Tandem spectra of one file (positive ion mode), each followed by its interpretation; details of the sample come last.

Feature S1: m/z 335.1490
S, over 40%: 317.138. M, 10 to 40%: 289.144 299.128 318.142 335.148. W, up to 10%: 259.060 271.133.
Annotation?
Ion C18H23O6+, likely [M+H]+ of C18H22O6; structure open. Retention 3.6 min.
Ranked candidates for C18H22O6 [M+H]+: 6'-hydroxypestalotiopsone C, CC(O)CCCCCc1cc(=O)c2c(CC(=O)O)cc(O)cc2o1: 0.19 | Monocillin V, CC1CC2OC2CCCCC(=O)Cc2cc(O)cc(O)c2C(=O)O1: 0.05 | none of these: 0.76
Peak formulas, by exact mass: 271.133 C17H19O3+ (loss of CH2O2 + H2O) | 289.144 C17H21O4+ (loss of CH2O2) | 299.128 C18H19O4+ (loss of 2 H2O) | 317.138 C18H21O5+ (loss of H2O) | 335.148 C18H23O6+ (precursor)

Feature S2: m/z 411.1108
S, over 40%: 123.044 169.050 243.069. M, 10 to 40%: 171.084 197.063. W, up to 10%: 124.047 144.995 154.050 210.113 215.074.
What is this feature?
Ion C19H23O8S+, likely [M+H]+ of C19H22O8S; structure open. Retention 3.7 min.
Ranked candidates for C19H22O8S [M+H]+: Cyclothiocurvularin A, CC1CCCC2SCC(O)(C(=O)O)C2C(=O)c2c(O)cc(O)cc2CC(=O)O1: 0.31 | none of these: 0.69
Peak formulas, by exact mass: 123.044 C7H7O2+ | 144.995 C5H5O3S+ | 169.050 C8H9O4+ | 171.084 C9H15OS+ | 197.063 C10H13O2S+ | 215.074 C10H15O3S+ (loss of C9H8O5) | 243.069 C11H15O4S+ (loss of C8H8O4)

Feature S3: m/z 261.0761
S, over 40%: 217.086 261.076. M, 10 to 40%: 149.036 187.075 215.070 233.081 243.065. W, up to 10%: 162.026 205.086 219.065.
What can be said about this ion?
Ion formula C14H13O5+; adduct and structure open. Retention 3.8 min.
Peak formulas, by exact mass: 187.075 C12H11O2+ (loss of C2H2O3) | 205.086 C12H13O3+ (loss of C2O2) | 215.070 C13H11O3+ (loss of CH2O2) | 217.086 C13H13O3+ (loss of CO2) | 219.065 C12H11O4+ (loss of C2H2O) | 233.081 C13H13O4+ (loss of CO) | 243.065 C14H11O4+ (loss of H2O) | 261.076 C14H13O5+ (precursor)

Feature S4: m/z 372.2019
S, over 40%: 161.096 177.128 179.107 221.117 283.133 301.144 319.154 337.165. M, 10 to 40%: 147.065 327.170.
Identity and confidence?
Ion formula C18H30NO7+; adduct and structure open. Retention 3.7 min.
Peak formulas, by exact mass: 147.065 C6H11O4+ | 161.096 C11H13O+ | 177.128 C12H17O+ (loss of C6H13NO6) | 179.107 C11H15O2+ (loss of C7H15NO5) | 221.117 C13H17O3+ (loss of C5H13NO4) | 283.133 C18H19O3+ (loss of H11NO4) | 301.144 C18H21O4+ (loss of H9NO3) | 319.154 C18H23O5+ (loss of 2 H2O + NH3) | 337.165 C18H25O6+ (loss of H2O + NH3)

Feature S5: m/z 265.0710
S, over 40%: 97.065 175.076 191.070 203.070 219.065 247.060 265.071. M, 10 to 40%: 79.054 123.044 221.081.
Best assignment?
Ion formula C13H13O6+; adduct and structure open. Retention 3.6 min.
Peak formulas, by exact mass: 79.054 C6H7+ (loss of C7H6O6) | 97.065 C6H9O+ (loss of C7H4O5) | 123.044 C7H7O2+ (loss of C6H6O4) | 175.076 C11H11O2+ (loss of C2H2O4) | 191.070 C11H11O3+ (loss of C2H2O3) | 203.070 C12H11O3+ (loss of CH2O3) | 219.065 C12H11O4+ (loss of CH2O2) | 221.081 C12H13O4+ (loss of CO2) | 247.060 C13H11O5+ (loss of H2O) | 265.071 C13H13O6+ (precursor)

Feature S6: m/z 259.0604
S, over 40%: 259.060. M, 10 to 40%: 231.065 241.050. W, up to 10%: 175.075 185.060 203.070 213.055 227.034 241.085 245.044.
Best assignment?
Ion formula C14H11O5+; adduct and structure open. Retention 3.8 min.
Peak formulas, by exact mass: 175.075 C11H11O2+ (loss of C3O3) | 185.060 C12H9O2+ (loss of C2H2O3) | 203.070 C12H11O3+ (loss of C2O2) | 213.055 C13H9O3+ (loss of CH2O2) | 227.034 C13H7O4+ (loss of CH4O) | 231.065 C13H11O4+ (loss of CO) | 241.050 C14H9O4+ (loss of H2O) | 245.044 C13H9O5+ (loss of CH2) | 259.060 C14H11O5+ (precursor)

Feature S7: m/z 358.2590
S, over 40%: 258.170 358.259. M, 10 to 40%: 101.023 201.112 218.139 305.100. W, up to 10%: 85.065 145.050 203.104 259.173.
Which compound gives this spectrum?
Ion C19H36NO5+, likely [M+H]+ of C19H35NO5; structure open. Retention 3.7 min.
Ranked candidates for C19H35NO5 [M+H]+: CCCCOC(=O)CCC(=O)OCCN1C(C)(C)CC(O)CC1(C)C (in silico): 0.20 | CC(C)COC(=O)CCC(=O)OCCN1C(C)(C)CC(O)CC1(C)C (in silico): 0.03 | none of these: 0.77
Peak formulas, by exact mass: 85.065 C5H9O+ | 101.023 C4H5O3+ | 145.050 C6H9O4+ | 201.112 C10H17O4+ (loss of C9H19NO) | 218.139 C10H20NO4+ (loss of C9H16O) | 258.170 C13H24NO4+ (loss of C6H12O) | 358.259 C19H36NO5+ (precursor)

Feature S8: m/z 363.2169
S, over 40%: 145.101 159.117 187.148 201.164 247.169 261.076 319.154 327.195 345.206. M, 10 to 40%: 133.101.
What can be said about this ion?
Ion formula C21H31O5+; adduct and structure open. Retention 3.7 min.
Peak formulas, by exact mass: 133.101 C10H13+ | 145.101 C11H13+ | 159.117 C12H15+ | 187.148 C14H19+ (loss of C7H12O5) | 201.164 C15H21+ (loss of C6H10O5) | 247.169 C16H23O2+ (loss of C5H8O3) | 319.154 C18H23O5+ (loss of C3H8) | 327.195 C21H27O3+ (loss of 2 H2O) | 345.206 C21H29O4+ (loss of H2O)

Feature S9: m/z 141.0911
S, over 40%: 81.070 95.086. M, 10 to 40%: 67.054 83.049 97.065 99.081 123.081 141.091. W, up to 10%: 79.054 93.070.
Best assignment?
Ion formula C8H13O2+; adduct and structure open. Retention 3.4 min.
Peak formulas, by exact mass: 67.054 C5H7+ (loss of C3H6O2) | 79.054 C6H7+ (loss of C2H6O2) | 81.070 C6H9+ (loss of C2H4O2) | 83.049 C5H7O+ (loss of C3H6O) | 93.070 C7H9+ (loss of CH4O2) | 95.086 C7H11+ (loss of CH2O2) | 97.065 C6H9O+ (loss of C2H4O) | 99.081 C6H11O+ (loss of C2H2O) | 123.081 C8H11O+ (loss of H2O) | 141.091 C8H13O2+ (precursor)

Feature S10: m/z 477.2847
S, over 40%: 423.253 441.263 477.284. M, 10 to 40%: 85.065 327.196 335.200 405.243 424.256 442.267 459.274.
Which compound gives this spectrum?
Ion formula C27H41O7+; adduct and structure open. Retention 3.6 min.
Peak formulas, by exact mass: 85.065 C5H9O+ | 327.196 C21H27O3+ (loss of C6H14O4) | 405.243 C27H33O3+ (loss of H8O4) | 423.253 C27H35O4+ (loss of 3 H2O) | 441.263 C27H37O5+ (loss of 2 H2O) | 459.274 C27H39O6+ (loss of H2O) | 477.284 C27H41O7+ (precursor)

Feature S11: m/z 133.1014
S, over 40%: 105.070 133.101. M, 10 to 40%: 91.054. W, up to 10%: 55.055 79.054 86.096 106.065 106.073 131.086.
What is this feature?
Ion formula C10H13+; adduct and structure open. Retention 3.7 min.
Peak formulas, by exact mass: 79.054 C6H7+ (loss of C4H6) | 91.054 C7H7+ (loss of C3H6) | 105.070 C8H9+ (loss of C2H4) | 133.101 C10H13+ (precursor)

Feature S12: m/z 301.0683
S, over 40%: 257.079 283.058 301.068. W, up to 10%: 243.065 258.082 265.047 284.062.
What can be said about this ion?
Ion C14H14NaO6+, likely [M+Na]+ of C14H14O6; structure open. Retention 3.5 min.
Ranked candidates for C14H14O6 [M+Na]+: Alternarienonic acid, COc1cc(O)c(C(=O)O)c(C2=C(C)CC(O)C2=O)c1: 0.12 | COc1cc(O)c2c(c1)C(C(=O)O)=C(C)CC(O)C2=O: 0.03 | none of these: 0.85
Peak formulas, by exact mass: 243.065 C14H11O4+ (loss of H3NaO2) | 257.079 C13H14NaO4+ (loss of CO2) | 283.058 C14H12NaO5+ (loss of H2O) | 301.068 C14H14NaO6+ (precursor)

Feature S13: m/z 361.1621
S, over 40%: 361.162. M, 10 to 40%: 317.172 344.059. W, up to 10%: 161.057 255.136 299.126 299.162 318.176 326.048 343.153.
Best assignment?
Ion C18H26NaO6+, likely [M+Na]+ of C18H26O6; structure open. Retention 3.7 min.
Peak formulas, by exact mass: 161.057 C8H10NaO2+ | 255.136 C15H20NaO2+ (loss of C3H6O4) | 299.126 C16H20NaO4+ (loss of C2H6O2) | 299.162 C17H24NaO3+ (loss of CH2O3) | 317.172 C17H26NaO4+ (loss of CO2) | 361.162 C18H26NaO6+ (precursor)

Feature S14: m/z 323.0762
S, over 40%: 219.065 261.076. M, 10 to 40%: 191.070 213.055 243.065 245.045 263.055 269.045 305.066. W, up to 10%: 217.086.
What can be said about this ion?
Ion formula C15H15O8+; adduct and structure open. Retention 3.5 min.
Peak formulas, by exact mass: 191.070 C11H11O3+ (loss of C4H4O5) | 213.055 C13H9O3+ (loss of C2H6O5) | 217.086 C13H13O3+ (loss of C2H2O5) | 219.065 C12H11O4+ (loss of C3H4O4) | 243.065 C14H11O4+ (loss of CH4O4) | 245.045 C13H9O5+ (loss of C2H6O3) | 261.076 C14H13O5+ (loss of CH2O3) | 263.055 C13H11O6+ (loss of C2H4O2) | 269.045 C15H9O5+ (loss of 3 H2O) | 305.066 C15H13O7+ (loss of H2O)

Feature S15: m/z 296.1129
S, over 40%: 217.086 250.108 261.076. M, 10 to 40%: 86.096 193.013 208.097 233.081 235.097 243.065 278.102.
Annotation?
Ion formula C14H18NO6+; adduct and structure open. Retention 3.5 min.
Peak formulas, by exact mass: 193.013 C9H5O5+ (loss of C5H13NO) | 208.097 C11H14NO3+ (loss of C3H4O3) | 217.086 C13H13O3+ (loss of CH5NO3) | 233.081 C13H13O4+ (loss of CH5NO2) | 235.097 C13H15O4+ (loss of CH3NO2) | 243.065 C14H11O4+ (loss of 2 H2O + NH3) | 250.108 C13H16NO4+ (loss of CH2O2) | 261.076 C14H13O5+ (loss of H2O + NH3) | 278.102 C14H16NO5+ (loss of H2O)

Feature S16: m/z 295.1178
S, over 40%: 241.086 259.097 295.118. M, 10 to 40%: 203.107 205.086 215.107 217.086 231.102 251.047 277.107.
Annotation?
Ion C15H19O6+, likely [M+H]+ of C15H18O6; structure open. Retention 3.6 min.
Ranked candidates for C15H18O6 [M+H]+: COc1cc(O)c2c(c1)C1CC(O)C(O)CC1(C)OC2=O: 0.29 | Scytalol A, COc1cc(O)c2c(c1)C(O)C1CC(C)(O)OCC1C2=O: 0.03 | none of these: 0.68
Peak formulas, by exact mass: 203.107 C13H15O2+ (loss of C2H4O4) | 205.086 C12H13O3+ (loss of C3H6O3) | 215.107 C14H15O2+ (loss of CH4O4) | 217.086 C13H13O3+ (loss of C2H6O3) | 231.102 C14H15O3+ (loss of CH2O2 + H2O) | 241.086 C15H13O3+ (loss of 3 H2O) | 259.097 C15H15O4+ (loss of 2 H2O) | 277.107 C15H17O5+ (loss of H2O) | 295.118 C15H19O6+ (precursor)

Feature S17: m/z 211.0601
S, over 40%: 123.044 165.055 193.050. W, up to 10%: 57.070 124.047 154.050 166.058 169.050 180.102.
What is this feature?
Ion C10H11O5+, likely [M+H]+ of C10H10O5; structure open. Retention 3.4 min.
Peak formulas, by exact mass: 123.044 C7H7O2+ (loss of C3H4O3) | 165.055 C9H9O3+ (loss of CH2O2) | 169.050 C8H9O4+ (loss of C2H2O) | 193.050 C10H9O4+ (loss of H2O)

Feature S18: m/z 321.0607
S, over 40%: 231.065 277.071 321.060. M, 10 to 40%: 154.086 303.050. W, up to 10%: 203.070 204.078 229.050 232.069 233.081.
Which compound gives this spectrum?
Ion formula C15H13O8+; adduct and structure open. Retention 3.7 min.
Peak formulas, by exact mass: 203.070 C12H11O3+ (loss of C3H2O5) | 229.050 C13H9O4+ (loss of C2H4O4) | 231.065 C13H11O4+ (loss of C2H2O4) | 233.081 C13H13O4+ (loss of C2O4) | 277.071 C14H13O6+ (loss of CO2) | 303.050 C15H11O7+ (loss of H2O) | 321.060 C15H13O8+ (precursor)

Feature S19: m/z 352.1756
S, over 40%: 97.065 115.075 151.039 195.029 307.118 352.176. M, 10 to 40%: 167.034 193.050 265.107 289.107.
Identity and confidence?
Ion formula C18H26NO6+; adduct and structure open. Retention 3.6 min.
Peak formulas, by exact mass: 97.065 C6H9O+ | 115.075 C6H11O2+ | 151.039 C8H7O3+ | 167.034 C8H7O4+ (loss of C10H19NO2) | 193.050 C10H9O4+ (loss of C8H17NO2) | 195.029 C9H7O5+ (loss of C9H19NO) | 265.107 C14H17O5+ (loss of C4H9NO) | 289.107 C16H17O5+ (loss of C2H9NO) | 307.118 C16H19O6+ (loss of C2H7N) | 352.176 C18H26NO6+ (precursor)

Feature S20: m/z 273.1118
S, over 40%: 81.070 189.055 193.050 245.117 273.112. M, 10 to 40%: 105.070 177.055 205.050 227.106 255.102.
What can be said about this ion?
Ion formula C16H17O4+; adduct and structure open. Retention 3.4 min.
Peak formulas, by exact mass: 81.070 C6H9+ (loss of C10H8O4) | 105.070 C8H9+ (loss of C8H8O4) | 177.055 C10H9O3+ (loss of C6H8O) | 189.055 C11H9O3+ (loss of C5H8O) | 193.050 C10H9O4+ (loss of C6H8) | 205.050 C11H9O4+ (loss of C5H8) | 227.106 C15H15O2+ (loss of CH2O2) | 245.117 C15H17O3+ (loss of CO) | 255.102 C16H15O3+ (loss of H2O) | 273.112 C16H17O4+ (precursor)

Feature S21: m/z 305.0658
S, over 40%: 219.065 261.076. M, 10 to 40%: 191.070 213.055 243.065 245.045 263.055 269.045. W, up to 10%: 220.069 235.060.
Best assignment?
Ion formula C15H13O7+; adduct and structure open. Retention 3.5 min.
Peak formulas, by exact mass: 191.070 C11H11O3+ (loss of C4H2O4) | 213.055 C13H9O3+ (loss of C2H4O4) | 219.065 C12H11O4+ (loss of C3H2O3) | 235.060 C12H11O5+ (loss of C3H2O2) | 243.065 C14H11O4+ (loss of CH2O3) | 245.045 C13H9O5+ (loss of C2H4O2) | 261.076 C14H13O5+ (loss of CO2) | 263.055 C13H11O6+ (loss of C2H2O) | 269.045 C15H9O5+ (loss of 2 H2O)

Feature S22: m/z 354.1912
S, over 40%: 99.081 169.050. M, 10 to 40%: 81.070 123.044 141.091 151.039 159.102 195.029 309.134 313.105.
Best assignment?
Ion C18H28NO6+, likely [M+NH4]+ of C18H24O6; structure open. Retention 3.4 min.
Ranked candidates for C18H24O6 [M+NH4]+: CCOC(=O)Cc1cc(O)cc(O)c1C(=O)CC1CCCC(C)O1 (in silico): 0.11 | CCOC1CCCC(C)OC(=O)Cc2cc(O)cc(O)c2C(=O)C1 (in silico): 0.03 | none of these: 0.86
Peak formulas, by exact mass: 81.070 C6H9+ | 99.081 C6H11O+ | 123.044 C7H7O2+ | 141.091 C8H13O2+ | 151.039 C8H7O3+ | 159.102 C8H15O3+ (loss of C10H13NO3) | 169.050 C8H9O4+ (loss of C10H19NO2) | 195.029 C9H7O5+ (loss of C9H21NO) | 309.134 C16H21O6+ (loss of C2H7N)

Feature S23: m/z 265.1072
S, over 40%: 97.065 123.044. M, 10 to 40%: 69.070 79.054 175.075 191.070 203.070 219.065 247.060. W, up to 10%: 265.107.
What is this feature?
Ion formula C14H17O5+; adduct and structure open. Retention 3.6 min.
Peak formulas, by exact mass: 69.070 C5H9+ (loss of C9H8O5) | 79.054 C6H7+ (loss of C8H10O5) | 97.065 C6H9O+ (loss of C8H8O4) | 123.044 C7H7O2+ (loss of C7H10O3) | 175.075 C11H11O2+ (loss of C3H6O3) | 191.070 C11H11O3+ (loss of C3H6O2) | 203.070 C12H11O3+ (loss of C2H6O2) | 219.065 C12H11O4+ (loss of C2H6O) | 265.107 C14H17O5+ (precursor)

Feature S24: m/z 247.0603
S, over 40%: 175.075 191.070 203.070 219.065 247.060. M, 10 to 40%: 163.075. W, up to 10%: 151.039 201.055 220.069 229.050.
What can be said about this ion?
Ion formula C13H11O5+; adduct and structure open. Retention 3.6 min.
Peak formulas, by exact mass: 151.039 C8H7O3+ (loss of C5H4O2) | 163.075 C10H11O2+ (loss of C3O3) | 175.075 C11H11O2+ (loss of C2O3) | 191.070 C11H11O3+ (loss of C2O2) | 201.055 C12H9O3+ (loss of CH2O2) | 203.070 C12H11O3+ (loss of CO2) | 219.065 C12H11O4+ (loss of CO) | 229.050 C13H9O4+ (loss of H2O) | 247.060 C13H11O5+ (precursor)

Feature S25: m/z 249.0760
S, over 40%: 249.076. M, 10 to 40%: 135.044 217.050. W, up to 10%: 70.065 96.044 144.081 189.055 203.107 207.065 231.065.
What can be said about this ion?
Ion C13H13O5+; neutral C13H12O5, RDBE 8; structure open. Retention 3.4 min.
Peak formulas, by exact mass: 135.044 C8H7O2+ (loss of C5H6O3) | 189.055 C11H9O3+ (loss of C2H4O2) | 207.065 C11H11O4+ (loss of C2H2O) | 217.050 C12H9O4+ (loss of CH4O) | 231.065 C13H11O4+ (loss of H2O) | 249.076 C13H13O5+ (precursor)

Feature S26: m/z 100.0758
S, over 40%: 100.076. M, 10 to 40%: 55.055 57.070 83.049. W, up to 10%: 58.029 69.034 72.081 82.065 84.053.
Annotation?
Ion formula C5H10NO+; adduct and structure open. Retention 3.5 min.
Peak formulas, by exact mass: 55.055 C4H7+ (loss of CH3NO) | 57.070 C4H9+ (loss of HNCO) | 58.029 C2H4NO+ (loss of C3H6) | 69.034 C4H5O+ (loss of CH5N) | 72.081 C4H10N+ (loss of CO) | 83.049 C5H7O+ (loss of NH3) | 100.076 C5H10NO+ (precursor)

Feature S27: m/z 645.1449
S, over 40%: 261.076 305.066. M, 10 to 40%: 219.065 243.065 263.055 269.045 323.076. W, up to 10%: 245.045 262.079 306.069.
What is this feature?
Ion formula C30H29O16+; adduct and structure open. Retention 3.5 min.
Peak formulas, by exact mass: 219.065 C12H11O4+ | 243.065 C14H11O4+ | 245.045 C13H9O5+ | 261.076 C14H13O5+ | 263.055 C13H11O6+ | 269.045 C15H9O5+ | 305.066 C15H13O7+ | 323.076 C15H15O8+

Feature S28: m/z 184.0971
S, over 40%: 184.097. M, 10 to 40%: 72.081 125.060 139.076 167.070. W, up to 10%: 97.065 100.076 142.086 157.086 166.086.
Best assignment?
Ion formula C9H14NO3+; adduct and structure open. Retention 3.5 min.
Peak formulas, by exact mass: 72.081 C4H10N+ (loss of C5H4O3) | 97.065 C6H9O+ (loss of C3H5NO2) | 100.076 C5H10NO+ (loss of C4H4O2) | 125.060 C7H9O2+ (loss of C2H5NO) | 139.076 C8H11O2+ (loss of CH3NO) | 142.086 C7H12NO2+ (loss of C2H2O) | 157.086 C8H13O3+ (loss of HCN) | 166.086 C9H12NO2+ (loss of H2O) | 167.070 C9H11O3+ (loss of NH3) | 184.097 C9H14NO3+ (precursor)

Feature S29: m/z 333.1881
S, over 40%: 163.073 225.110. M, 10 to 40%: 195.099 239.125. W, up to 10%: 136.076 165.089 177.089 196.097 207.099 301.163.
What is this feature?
Ion C12H25N6O5+, likely [M+H]+ of C12H24N6O5; structure open. Retention 3.3 min.
Ranked candidates for C12H24N6O5 [M+H]+: COCN(COC)c1nc(NCO)nc(N(COC)COC)n1: 0.47 | COCNc1nc(N(CO)COC)nc(N(COC)COC)n1: 0.30 | none of these: 0.23
Peak formulas, by exact mass: 136.076 C8H10NO+ (loss of C4H15N5O4) | 163.073 C6H7N6+ (loss of C6H18O5) | 165.089 C6H9N6+ (loss of C6H16O5) | 177.089 C7H9N6+ (loss of C5H16O5) | 239.125 C9H15N6O2+ (loss of C3H10O3)

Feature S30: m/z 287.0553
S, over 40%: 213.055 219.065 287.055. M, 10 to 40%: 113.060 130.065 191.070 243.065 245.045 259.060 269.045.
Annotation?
Ion formula C15H11O6+; adduct and structure open. Retention 3.6 min.
Peak formulas, by exact mass: 213.055 C13H9O3+ (loss of C2H2O3) | 243.065 C14H11O4+ (loss of CO2) | 245.045 C13H9O5+ (loss of C2H2O) | 259.060 C14H11O5+ (loss of CO) | 269.045 C15H9O5+ (loss of H2O) | 287.055 C15H11O6+ (precursor)

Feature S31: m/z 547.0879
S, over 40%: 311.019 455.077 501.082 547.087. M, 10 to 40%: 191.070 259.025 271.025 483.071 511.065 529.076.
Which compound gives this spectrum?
Ion formula probably C28H19O12+. Retention 3.8 min.
Peak formulas, by exact mass: 259.025 C13H7O6+ | 455.077 C26H15O8+ (loss of C2H4O4) | 483.071 C27H15O9+ (loss of CH2O2 + H2O) | 501.082 C27H17O10+ (loss of CH2O2) | 511.065 C28H15O10+ (loss of 2 H2O) | 529.076 C28H17O11+ (loss of H2O) | 547.087 C28H19O12+ (precursor)

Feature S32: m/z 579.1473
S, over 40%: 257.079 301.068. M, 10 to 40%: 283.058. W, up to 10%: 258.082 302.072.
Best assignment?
Ion formula C28H28NaO12+; adduct and structure open. Retention 3.5 min.
Peak formulas, by exact mass: 257.079 C13H14NaO4+ | 283.058 C14H12NaO5+ | 301.068 C14H14NaO6+

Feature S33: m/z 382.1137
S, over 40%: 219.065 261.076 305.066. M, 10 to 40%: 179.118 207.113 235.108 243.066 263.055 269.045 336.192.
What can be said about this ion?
Ion C17H20NO9+, likely [M+NH4]+ of C17H16O9; structure open. Retention 3.5 min.
Peak formulas, by exact mass: 219.065 C12H11O4+ (loss of C5H9NO5) | 243.066 C14H11O4+ (loss of C3H9NO5) | 261.076 C14H13O5+ (loss of C3H7NO4) | 263.055 C13H11O6+ (loss of C4H9NO3) | 269.045 C15H9O5+ (loss of C2H11NO4) | 305.066 C15H13O7+ (loss of C2H7NO2)

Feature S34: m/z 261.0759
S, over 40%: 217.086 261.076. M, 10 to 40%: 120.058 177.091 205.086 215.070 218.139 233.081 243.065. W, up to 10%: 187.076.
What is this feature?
Ion formula C14H13O5+; adduct and structure open. Retention 3.4 min.
Peak formulas, by exact mass: 120.058 C8H8O+• | 177.091 C11H13O2+ (loss of C3O3) | 187.076 C12H11O2+ (loss of C2H2O3) | 205.086 C12H13O3+ (loss of C2O2) | 215.070 C13H11O3+ (loss of CH2O2) | 217.086 C13H13O3+ (loss of CO2) | 233.081 C13H13O4+ (loss of CO) | 243.065 C14H11O4+ (loss of H2O) | 261.076 C14H13O5+ (precursor)

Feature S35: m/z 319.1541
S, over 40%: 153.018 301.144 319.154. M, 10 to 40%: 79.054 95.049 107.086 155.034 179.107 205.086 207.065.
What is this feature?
Ion formula C18H23O5+; adduct and structure open. Retention 3.6 min.
Peak formulas, by exact mass: 79.054 C6H7+ | 95.049 C6H7O+ | 107.086 C8H11+ | 153.018 C7H5O4+ (loss of C11H18O) | 155.034 C7H7O4+ (loss of C11H16O) | 179.107 C11H15O2+ (loss of C7H8O3) | 205.086 C12H13O3+ (loss of C6H10O2) | 207.065 C11H11O4+ (loss of C7H12O) | 301.144 C18H21O4+ (loss of H2O) | 319.154 C18H23O5+ (precursor)

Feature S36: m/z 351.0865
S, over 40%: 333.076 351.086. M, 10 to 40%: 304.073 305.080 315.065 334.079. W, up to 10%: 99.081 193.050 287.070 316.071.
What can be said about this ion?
Ion C20H15O6+, likely [M+H]+ of C20H14O6; structure open. Retention 3.7 min.
Ranked candidates for C20H14O6 [M+H]+: 4,7,8,9,10-pentahydroxy-8,9-dihydro-7H-perylen-3-one, O=C1C=Cc2c3ccc(O)c4c3c(c3ccc(O)c1c23)C(O)C(O)C4O: 0.23 | Stemphyltoxin II, O=C1CCC2(O)c3c(ccc(O)c31)-c1ccc(O)c3c1C2C1OC1C3=O: 0.20 | Alteichin, O=C1CC(O)C2c3c(ccc(O)c31)-c1ccc(O)c3c1C2(O)C=CC3=O: 0.16 | none of these: 0.41
Peak formulas, by exact mass: 287.070 C19H11O3+ (loss of CH2O2 + H2O) | 304.073 C19H12O4+• | 305.080 C19H13O4+ (loss of CH2O2) | 315.065 C20H11O4+ (loss of 2 H2O) | 333.076 C20H13O5+ (loss of H2O) | 351.086 C20H15O6+ (precursor)

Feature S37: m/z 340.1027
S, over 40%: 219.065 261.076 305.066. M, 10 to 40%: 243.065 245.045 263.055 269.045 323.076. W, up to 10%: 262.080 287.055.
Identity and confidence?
Ion formula C15H18NO8+; adduct and structure open. Retention 3.5 min.
Peak formulas, by exact mass: 219.065 C12H11O4+ (loss of C3H7NO4) | 243.065 C14H11O4+ (loss of CH7NO4) | 245.045 C13H9O5+ (loss of C2H9NO3) | 261.076 C14H13O5+ (loss of CH5NO3) | 263.055 C13H11O6+ (loss of C2H7NO2) | 269.045 C15H9O5+ (loss of H9NO3) | 287.055 C15H11O6+ (loss of 2 H2O + NH3) | 305.066 C15H13O7+ (loss of H2O + NH3) | 323.076 C15H15O8+ (loss of NH3)

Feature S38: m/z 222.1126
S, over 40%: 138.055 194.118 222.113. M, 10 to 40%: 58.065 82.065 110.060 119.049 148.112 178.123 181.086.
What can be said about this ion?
Ion formula C12H16NO3+; adduct and structure open. Retention 3.8 min.
Peak formulas, by exact mass: 58.065 C3H8N+ (loss of C9H8O3) | 82.065 C5H8N+ (loss of C7H8O3) | 110.060 C6H8NO+ (loss of C6H8O2) | 119.049 C8H7O+ (loss of C4H9NO2) | 138.055 C7H8NO2+ (loss of C5H8O) | 148.112 C10H14N+ (loss of C2H2O3) | 178.123 C11H16NO+ (loss of CO2) | 181.086 C10H13O3+ (loss of C2H3N) | 194.118 C11H16NO2+ (loss of CO) | 222.113 C12H16NO3+ (precursor)

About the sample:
Organism or sample type: Alternaria
Acquired on: Q Exactive
Sample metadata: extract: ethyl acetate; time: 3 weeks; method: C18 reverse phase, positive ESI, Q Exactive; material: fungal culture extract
Dataset: Chemical and Genetic Fungal Diversity
